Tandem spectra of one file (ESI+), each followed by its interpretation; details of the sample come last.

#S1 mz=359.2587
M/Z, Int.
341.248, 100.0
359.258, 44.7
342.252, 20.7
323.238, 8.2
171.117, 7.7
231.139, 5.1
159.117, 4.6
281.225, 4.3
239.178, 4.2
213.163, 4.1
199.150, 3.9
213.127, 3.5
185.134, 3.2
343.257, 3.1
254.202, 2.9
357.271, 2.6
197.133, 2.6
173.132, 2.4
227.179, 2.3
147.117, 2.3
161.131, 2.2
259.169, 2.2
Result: The ion is C23H35O3+. Estimated probability 1.00. It comes off at 4.8 min.
Peak assignments: 159.117: C12H15+ | 171.117: C13H15+ | 213.163: C16H21+ | 323.238: C23H31O+ | 341.248: C23H33O2+ | 359.258: C23H35O3+ (precursor)

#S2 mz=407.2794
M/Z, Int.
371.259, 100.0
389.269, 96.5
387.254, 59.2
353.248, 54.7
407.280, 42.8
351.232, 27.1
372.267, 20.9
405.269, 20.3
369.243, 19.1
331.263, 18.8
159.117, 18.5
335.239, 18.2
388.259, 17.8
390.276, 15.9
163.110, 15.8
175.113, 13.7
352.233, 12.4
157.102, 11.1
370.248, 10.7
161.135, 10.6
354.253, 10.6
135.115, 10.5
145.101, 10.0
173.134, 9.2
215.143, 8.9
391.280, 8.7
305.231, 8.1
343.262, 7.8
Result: The ion is C24H39O5+. Class: Steroids and steroid derivatives. Estimated probability 1.00. It comes off at 4.5 min.
Peak assignments: 145.101: C11H13+ | 159.117: C12H15+ | 215.143: C15H19O+ | 305.231: C16H33O5+ | 331.263: C22H35O2+ | 343.262: C23H35O2+ | 353.248: C24H33O2+ | 371.259: C24H35O3+ | 372.267: C24H36O3+• | 389.269: C24H37O4+ | 390.276: C24H38O4+• | 407.280: C24H39O5+ (precursor)

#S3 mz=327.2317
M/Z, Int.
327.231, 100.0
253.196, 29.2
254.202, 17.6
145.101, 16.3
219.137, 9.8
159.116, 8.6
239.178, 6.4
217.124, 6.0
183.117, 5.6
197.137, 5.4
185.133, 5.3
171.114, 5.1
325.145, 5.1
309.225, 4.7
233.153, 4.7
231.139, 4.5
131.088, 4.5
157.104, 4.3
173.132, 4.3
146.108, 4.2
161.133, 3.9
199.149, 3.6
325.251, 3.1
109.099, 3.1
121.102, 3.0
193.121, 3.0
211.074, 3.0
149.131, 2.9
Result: The ion is C22H31O2+. Estimated probability 1.00. It comes off at 4.6 min.
Peak assignments: 121.102: C9H13+ | 145.101: C11H13+ | 149.131: C11H17+ | 159.116: C12H15+ | 161.133: C12H17+ | 173.132: C13H17+ | 183.117: C14H15+ | 185.133: C14H17+ | 219.137: C14H19O2+ | 233.153: C15H21O2+ | 253.196: C19H25+ | 254.202: C19H26+• | 327.231: C22H31O2+ (precursor)

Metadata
Organism: Mus musculus
Acquired on: maXis
Preparation in this study: Tissue and fecal extracts in solvent, with extraction solvent blanks, pooled QC and dilution series; LC-MS on a maXis QTOF.
This injection: material: cecum; treatment: saline control
Project: CalTech murine model autism study
Keywords: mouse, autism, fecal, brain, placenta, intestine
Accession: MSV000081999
